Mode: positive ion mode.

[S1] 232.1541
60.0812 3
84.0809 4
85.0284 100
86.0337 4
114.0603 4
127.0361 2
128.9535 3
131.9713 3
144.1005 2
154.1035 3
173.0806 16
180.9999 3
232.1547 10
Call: Fragments are those of a acylcarnitine. Mass fits CAR 4:0, C11H21NO4, as [M+H]+. Retention time: 62 s.
Peaks: 85.0284 C4H5O2+ | 173.0806 C8H13O4+ loss of C3H9N | 232.1547 C11H22NO4+ precursor

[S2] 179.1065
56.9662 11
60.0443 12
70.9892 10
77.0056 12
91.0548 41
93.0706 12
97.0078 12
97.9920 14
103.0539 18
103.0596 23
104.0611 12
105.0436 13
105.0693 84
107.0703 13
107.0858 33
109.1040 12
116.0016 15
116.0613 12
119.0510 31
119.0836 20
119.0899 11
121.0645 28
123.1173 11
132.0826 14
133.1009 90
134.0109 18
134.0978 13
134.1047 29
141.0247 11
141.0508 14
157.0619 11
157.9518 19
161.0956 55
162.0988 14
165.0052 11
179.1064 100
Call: Composition C11H15O2+; not identified further. (p = 1.00). Retention time: 359 s.
Peaks: 91.0548 C7H7+ loss of C4H8O2 | 93.0706 C7H9+ loss of C4H6O2 | 103.0539 C8H7+ loss of C3H8O2 | 104.0611 C8H8+• | 105.0693 C8H9+ loss of C3H6O2 | 107.0858 C8H11+ loss of C3H4O2 | 116.0613 C9H8+• | 121.0645 C8H9O+ loss of C3H6O | 123.1173 C9H15+ loss of C2O2 | 133.1009 C10H13+ loss of CH2O2 | 161.0956 C11H13O+ loss of H2O | 179.1064 C11H15O2+ precursor

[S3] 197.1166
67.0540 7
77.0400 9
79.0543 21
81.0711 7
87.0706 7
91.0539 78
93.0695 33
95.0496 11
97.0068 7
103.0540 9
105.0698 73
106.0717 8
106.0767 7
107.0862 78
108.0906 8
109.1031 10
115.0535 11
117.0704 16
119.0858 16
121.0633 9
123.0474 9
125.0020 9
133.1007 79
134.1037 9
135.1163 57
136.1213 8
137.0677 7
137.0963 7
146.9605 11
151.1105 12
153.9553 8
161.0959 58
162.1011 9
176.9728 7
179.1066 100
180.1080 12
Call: [M+H]+, C11H16O3, CC1(C)CC(O)CC2(C)OC(=O)C=C12, Loliolide [level 2]. (Organoheterocyclic compounds > Benzofurans). Retention time: 377 s.
Peaks: 79.0543 C6H7+ | 91.0539 C7H7+ | 93.0695 C7H9+ | 95.0496 C6H7O+ | 103.0540 C8H7+ loss of C3H10O3 | 105.0698 C8H9+ loss of C3H8O3 | 107.0862 C8H11+ loss of C3H6O3 | 115.0535 C9H7+ loss of C2H10O3 | 117.0704 C9H9+ loss of C2H8O3 | 119.0858 C9H11+ loss of C2H6O3 | 133.1007 C10H13+ loss of CH2O2 + H2O | 135.1163 C10H15+ loss of CH2O3 | 137.0963 C9H13O+ loss of C2H4O2 | 161.0959 C11H13O+ loss of 2 H2O | 179.1066 C11H15O2+ loss of H2O

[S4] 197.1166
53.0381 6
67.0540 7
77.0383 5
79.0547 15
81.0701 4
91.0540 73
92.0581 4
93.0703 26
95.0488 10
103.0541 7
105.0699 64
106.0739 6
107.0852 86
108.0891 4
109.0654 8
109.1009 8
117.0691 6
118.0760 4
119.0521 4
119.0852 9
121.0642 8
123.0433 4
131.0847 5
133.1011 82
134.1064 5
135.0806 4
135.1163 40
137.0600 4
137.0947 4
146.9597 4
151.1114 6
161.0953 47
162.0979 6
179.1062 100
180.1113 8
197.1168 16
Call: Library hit: Loliolide; C11H16O3; [M+H]+; CC1(C)CC(O)CC2(C)OC(=O)C=C12. Retention time: 360 s.
Peaks: 77.0383 C6H5+ | 79.0547 C6H7+ | 81.0701 C6H9+ | 91.0540 C7H7+ | 93.0703 C7H9+ | 95.0488 C6H7O+ | 103.0541 C8H7+ loss of C3H10O3 | 105.0699 C8H9+ loss of C3H8O3 | 107.0852 C8H11+ loss of C3H6O3 | 109.0654 C7H9O+ loss of C4H8O2 | 109.1009 C8H13+ loss of C3H4O3 | 117.0691 C9H9+ loss of C2H8O3 | 119.0852 C9H11+ loss of C2H6O3 | 121.0642 C8H9O+ loss of C3H8O2 | 123.0433 C7H7O2+ loss of C4H10O | 131.0847 C10H11+ loss of CH6O3 | 133.1011 C10H13+ loss of CH2O2 + H2O | 135.0806 C9H11O+ loss of C2H6O2 | 135.1163 C10H15+ loss of CH2O3 | 137.0600 C8H9O2+ loss of C3H8O | 151.1114 C10H15O+ loss of CH2O2 | 161.0953 C11H13O+ loss of 2 H2O | 179.1062 C11H15O2+ loss of H2O | 197.1168 C11H17O3+ precursor

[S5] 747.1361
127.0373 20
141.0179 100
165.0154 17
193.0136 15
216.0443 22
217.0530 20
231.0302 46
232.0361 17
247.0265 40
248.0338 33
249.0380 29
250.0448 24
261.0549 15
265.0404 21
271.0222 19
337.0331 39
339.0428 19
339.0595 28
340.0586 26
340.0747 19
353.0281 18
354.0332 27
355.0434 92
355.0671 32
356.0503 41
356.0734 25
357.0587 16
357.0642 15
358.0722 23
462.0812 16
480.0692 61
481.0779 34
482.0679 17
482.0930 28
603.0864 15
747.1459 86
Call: No confident match or formula. Retention time: 362 s.

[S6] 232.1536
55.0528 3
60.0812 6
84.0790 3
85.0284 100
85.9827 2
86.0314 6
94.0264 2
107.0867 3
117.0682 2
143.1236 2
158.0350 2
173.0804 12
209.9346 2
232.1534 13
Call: Lipid: CAR 4:0 (C11H21NO4, [M+H]+). The spectrum gives chain length, not branching or attachment site. Retention time: 61 s.
Peaks: 60.0812 C3H10N+ | 85.0284 C4H5O2+ | 173.0804 C8H13O4+ loss of C3H9N | 232.1534 C11H22NO4+ precursor

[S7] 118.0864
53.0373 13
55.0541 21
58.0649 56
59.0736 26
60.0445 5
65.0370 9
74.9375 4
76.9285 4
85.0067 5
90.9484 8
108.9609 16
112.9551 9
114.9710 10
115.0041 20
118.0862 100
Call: Composition C5H12NO2+; not identified further. (p = 0.96). Retention time: 175 s.
Peaks: 55.0541 C4H7+ loss of CH5NO2 | 58.0649 C3H8N+ loss of C2H4O2 | 60.0445 C2H6NO+ loss of C3H6O | 118.0862 C5H12NO2+ precursor

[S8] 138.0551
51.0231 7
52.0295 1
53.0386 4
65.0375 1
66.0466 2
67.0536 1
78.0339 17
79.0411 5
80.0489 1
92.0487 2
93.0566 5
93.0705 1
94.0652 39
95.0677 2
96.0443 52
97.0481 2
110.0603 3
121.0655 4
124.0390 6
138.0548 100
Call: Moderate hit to Homarine, C[n+]1ccccc1C(=O)[O-]; C7H7NO2 as [M+H]+. The formula is firmer than the structure. Retention time: 48 s.
Peaks: 53.0386 C4H5+ loss of C3H3NO2 | 67.0536 C5H7+ loss of C2HNO2 | 78.0339 C5H4N+ loss of C2H4O2 | 93.0566 C6H7N+• | 94.0652 C6H8N+ loss of CO2 | 96.0443 C5H6NO+ loss of C2H2O | 110.0603 C6H8NO+ loss of CO | 124.0390 C6H6NO2+ loss of CH2 | 138.0548 C7H8NO2+ precursor

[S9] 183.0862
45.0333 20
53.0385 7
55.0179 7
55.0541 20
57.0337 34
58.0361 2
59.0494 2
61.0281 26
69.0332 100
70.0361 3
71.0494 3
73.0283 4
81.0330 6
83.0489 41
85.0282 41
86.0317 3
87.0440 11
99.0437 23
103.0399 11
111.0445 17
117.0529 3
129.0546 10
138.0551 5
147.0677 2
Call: Level 3: C6H14O6 | [M+H]+ | Mannitol or isomer | OCC(O)C(O)C(O)C(O)CO Stereochemistry is not determined. Retention time: 45 s.
Peaks: 53.0385 C4H5+ | 55.0179 C3H3O+ | 55.0541 C4H7+ | 57.0337 C3H5O+ | 59.0494 C3H7O+ | 61.0281 C2H5O2+ | 69.0332 C4H5O+ | 71.0494 C4H7O+ | 73.0283 C3H5O2+ | 81.0330 C5H5O+ | 83.0489 C5H7O+ | 85.0282 C4H5O2+ loss of C2H10O4 | 87.0440 C4H7O2+ loss of C2H8O4 | 99.0437 C5H7O2+ loss of CH8O4 | 103.0399 C4H7O3+ loss of C2H8O3 | 111.0445 C6H7O2+ loss of H8O4 | 129.0546 C6H9O3+ loss of 3 H2O

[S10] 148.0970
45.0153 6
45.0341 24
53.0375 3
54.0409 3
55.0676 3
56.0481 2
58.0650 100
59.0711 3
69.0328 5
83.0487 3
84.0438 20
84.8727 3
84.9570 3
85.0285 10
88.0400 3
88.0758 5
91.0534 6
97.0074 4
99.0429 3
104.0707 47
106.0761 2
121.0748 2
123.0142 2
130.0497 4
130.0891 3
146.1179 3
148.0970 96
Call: Composition C6H14NO3+; not identified further. (p = 1.00). Retention time: 52 s.
Peaks: 45.0341 C2H5O+ | 58.0650 C3H8N+ loss of C3H6O3 | 69.0328 C4H5O+ loss of C2H9NO2 | 84.0438 C4H6NO+ loss of C2H8O2 | 85.0285 C4H5O2+ loss of C2H9NO | 88.0758 C4H10NO+ loss of C2H4O2 | 104.0707 C4H10NO2+ loss of C2H4O | 148.0970 C6H14NO3+ precursor

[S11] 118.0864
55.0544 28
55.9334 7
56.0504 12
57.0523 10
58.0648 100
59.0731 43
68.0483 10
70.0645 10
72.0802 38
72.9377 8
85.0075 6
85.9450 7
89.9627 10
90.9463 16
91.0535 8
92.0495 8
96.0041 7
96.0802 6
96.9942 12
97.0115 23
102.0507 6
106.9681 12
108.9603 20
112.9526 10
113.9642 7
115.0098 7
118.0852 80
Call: Composition C5H12NO2+; not identified further. (p = 0.98). Retention time: 93 s.
Peaks: 55.0544 C4H7+ loss of CH5NO2 | 56.0504 C3H6N+ loss of C2H6O2 | 58.0648 C3H8N+ loss of C2H4O2 | 70.0645 C4H8N+ loss of CH4O2 | 72.0802 C4H10N+ loss of CH2O2 | 118.0852 C5H12NO2+ precursor

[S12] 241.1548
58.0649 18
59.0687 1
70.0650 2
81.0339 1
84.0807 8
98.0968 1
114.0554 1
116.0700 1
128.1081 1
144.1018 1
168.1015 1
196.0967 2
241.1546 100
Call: Composition C12H21N2O3+; not identified further. Class: Carboxylic acids and derivatives. (p = 1.00). Retention time: 48 s.
Candidates, with the chance of each: N,N-dimethyl-prolyl-proline, C[N+]1(C)CCCC1C(=O)N1CCCC1C(=O)O as [M]+, p=0.30 | CN(C)CCC=CC(=O)N1CCCC1C(=O)O as [M+H]+ (in silico), p=0.03 | not listed, p=0.67
Peaks: 58.0649 C3H8N+ | 70.0650 C4H8N+ | 84.0807 C5H10N+ | 98.0968 C6H12N+ | 116.0700 C5H10NO2+ | 144.1018 C7H14NO2+ loss of C5H7NO | 168.1015 C9H14NO2+ loss of C3H7NO | 196.0967 C10H14NO3+ loss of C2H7N | 241.1546 C12H21N2O3+ precursor

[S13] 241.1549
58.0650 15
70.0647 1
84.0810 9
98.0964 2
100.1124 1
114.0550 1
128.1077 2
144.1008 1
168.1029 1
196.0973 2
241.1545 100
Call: Composition C12H21N2O3+; not identified further. Class: Carboxylic acids and derivatives. (p = 1.00). Retention time: 47 s.
Candidates, with the chance of each: N,N-dimethyl-prolyl-proline, C[N+]1(C)CCCC1C(=O)N1CCCC1C(=O)O as [M]+, p=0.30 | CN(C)CCC=CC(=O)N1CCCC1C(=O)O as [M+H]+ (in silico), p=0.03 | not listed, p=0.67
Peaks: 58.0650 C3H8N+ | 70.0647 C4H8N+ | 84.0810 C5H10N+ | 98.0964 C6H12N+ | 100.1124 C6H14N+ | 114.0550 C5H8NO2+ | 128.1077 C7H14NO+ | 196.0973 C10H14NO3+ loss of C2H7N | 241.1545 C12H21N2O3+ precursor

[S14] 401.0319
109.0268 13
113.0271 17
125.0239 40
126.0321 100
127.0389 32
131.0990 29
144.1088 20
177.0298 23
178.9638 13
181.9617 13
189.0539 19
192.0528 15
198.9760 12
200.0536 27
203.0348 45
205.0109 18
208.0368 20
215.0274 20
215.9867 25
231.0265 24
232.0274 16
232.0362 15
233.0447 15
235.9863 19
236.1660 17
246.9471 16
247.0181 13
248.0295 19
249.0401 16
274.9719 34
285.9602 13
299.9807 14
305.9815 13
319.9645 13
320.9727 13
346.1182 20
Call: No annotation. Retention time: 370 s.

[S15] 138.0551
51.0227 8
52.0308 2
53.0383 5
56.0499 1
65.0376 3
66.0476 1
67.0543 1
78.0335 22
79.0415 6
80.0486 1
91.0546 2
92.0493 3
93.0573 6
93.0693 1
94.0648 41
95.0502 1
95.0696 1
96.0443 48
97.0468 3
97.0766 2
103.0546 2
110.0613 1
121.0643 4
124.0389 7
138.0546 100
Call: Formula C7H7NO2, ion [M+H]+. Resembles Homarine (C[n+]1ccccc1C(=O)[O-]) but not peak for peak; possibly an isomer. Retention time: 47 s.
Peaks: 53.0383 C4H5+ loss of C3H3NO2 | 67.0543 C5H7+ loss of C2HNO2 | 78.0335 C5H4N+ loss of C2H4O2 | 93.0573 C6H7N+• | 94.0648 C6H8N+ loss of CO2 | 96.0443 C5H6NO+ loss of C2H2O | 124.0389 C6H6NO2+ loss of CH2 | 138.0546 C7H8NO2+ precursor

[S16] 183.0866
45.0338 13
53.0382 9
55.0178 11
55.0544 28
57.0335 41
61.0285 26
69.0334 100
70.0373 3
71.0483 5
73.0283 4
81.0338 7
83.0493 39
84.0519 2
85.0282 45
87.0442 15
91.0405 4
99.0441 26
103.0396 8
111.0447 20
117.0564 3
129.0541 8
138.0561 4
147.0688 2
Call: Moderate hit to Mannitol, OCC(O)C(O)C(O)C(O)CO; C6H14O6 as [M+H]+. The formula is firmer than the structure. No standard was run, so an isomer is possible. Class: Organooxygen compounds. Retention time: 48 s.
Peaks: 53.0382 C4H5+ | 55.0178 C3H3O+ | 55.0544 C4H7+ | 57.0335 C3H5O+ | 61.0285 C2H5O2+ | 69.0334 C4H5O+ | 71.0483 C4H7O+ | 73.0283 C3H5O2+ | 81.0338 C5H5O+ | 83.0493 C5H7O+ | 85.0282 C4H5O2+ loss of C2H10O4 | 87.0442 C4H7O2+ loss of C2H8O4 | 99.0441 C5H7O2+ loss of CH8O4 | 103.0396 C4H7O3+ loss of C2H8O3 | 111.0447 C6H7O2+ loss of H8O4 | 129.0541 C6H9O3+ loss of 3 H2O

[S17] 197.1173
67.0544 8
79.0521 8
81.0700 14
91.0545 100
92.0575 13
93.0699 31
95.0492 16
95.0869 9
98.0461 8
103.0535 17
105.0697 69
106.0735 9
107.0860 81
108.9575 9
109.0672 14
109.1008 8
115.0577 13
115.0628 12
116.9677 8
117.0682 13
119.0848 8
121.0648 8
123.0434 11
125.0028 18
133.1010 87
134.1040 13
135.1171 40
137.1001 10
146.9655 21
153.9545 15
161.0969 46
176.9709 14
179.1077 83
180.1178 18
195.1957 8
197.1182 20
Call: Likely formula C11H16O3 ([M+H]+, ion C11H17O3+). (p = 0.97). Retention time: 364 s.
Candidates for C11H16O3 [M+H]+, with the chance of each: Loliolide, CC1(C)CC(O)CC2(C)OC(=O)C=C12, p=0.49 | 2-hydroxy-8-methyl-10-oxatricyclo[5.4.0.04,8]undecan-9-one, CC12C(=O)OCC3C(O)CC1CCC32, p=0.08 | 8-hydroxy-5,5-dimethyl-4-oxatricyclo[5.2.1.02,6]decan-3-one, CC1(C)OC(=O)C2C3CC(O)C(C3)C21, p=0.06 | CC(C)(O)C1C2CC3OC(=O)C1C3C2, p=0.03 | not listed, p=0.34
Peaks: 67.0544 C5H7+ | 81.0700 C6H9+ | 91.0545 C7H7+ | 93.0699 C7H9+ | 95.0492 C6H7O+ | 103.0535 C8H7+ loss of C3H10O3 | 105.0697 C8H9+ loss of C3H8O3 | 107.0860 C8H11+ loss of C3H6O3 | 109.1008 C8H13+ loss of C3H4O3 | 119.0848 C9H11+ loss of C2H6O3 | 121.0648 C8H9O+ loss of C3H8O2 | 123.0434 C7H7O2+ loss of C4H10O | 133.1010 C10H13+ loss of CH2O2 + H2O | 135.1171 C10H15+ loss of CH2O3 | 161.0969 C11H13O+ loss of 2 H2O | 197.1182 C11H17O3+ precursor

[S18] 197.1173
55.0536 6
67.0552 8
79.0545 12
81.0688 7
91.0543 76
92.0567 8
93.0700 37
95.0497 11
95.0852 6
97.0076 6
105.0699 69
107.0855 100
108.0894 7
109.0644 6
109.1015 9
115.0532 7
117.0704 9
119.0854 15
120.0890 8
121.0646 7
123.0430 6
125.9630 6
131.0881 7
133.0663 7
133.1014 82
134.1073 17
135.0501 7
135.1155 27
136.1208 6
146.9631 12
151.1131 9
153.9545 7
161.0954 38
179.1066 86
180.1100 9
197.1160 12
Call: Level 3: C11H16O3 | [M+H]+ | Loliolide or isomer | CC1(C)CC(O)CC2(C)OC(=O)C=C12. Compound class: Organoheterocyclic compounds > Benzofurans. Retention time: 355 s.
Peaks: 79.0545 C6H7+ | 91.0543 C7H7+ | 93.0700 C7H9+ | 95.0497 C6H7O+ | 95.0852 C7H11+ | 105.0699 C8H9+ loss of C3H8O3 | 107.0855 C8H11+ loss of C3H6O3 | 109.0644 C7H9O+ loss of C4H8O2 | 109.1015 C8H13+ loss of C3H4O3 | 115.0532 C9H7+ loss of C2H10O3 | 117.0704 C9H9+ loss of C2H8O3 | 119.0854 C9H11+ loss of C2H6O3 | 121.0646 C8H9O+ loss of C3H8O2 | 133.1014 C10H13+ loss of CH2O2 + H2O | 161.0954 C11H13O+ loss of 2 H2O | 179.1066 C11H15O2+ loss of H2O | 197.1160 C11H17O3+ precursor

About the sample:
Sample origin: Dictyotales
Acquired on: UHPLC-ESI-MS qTof
Preparation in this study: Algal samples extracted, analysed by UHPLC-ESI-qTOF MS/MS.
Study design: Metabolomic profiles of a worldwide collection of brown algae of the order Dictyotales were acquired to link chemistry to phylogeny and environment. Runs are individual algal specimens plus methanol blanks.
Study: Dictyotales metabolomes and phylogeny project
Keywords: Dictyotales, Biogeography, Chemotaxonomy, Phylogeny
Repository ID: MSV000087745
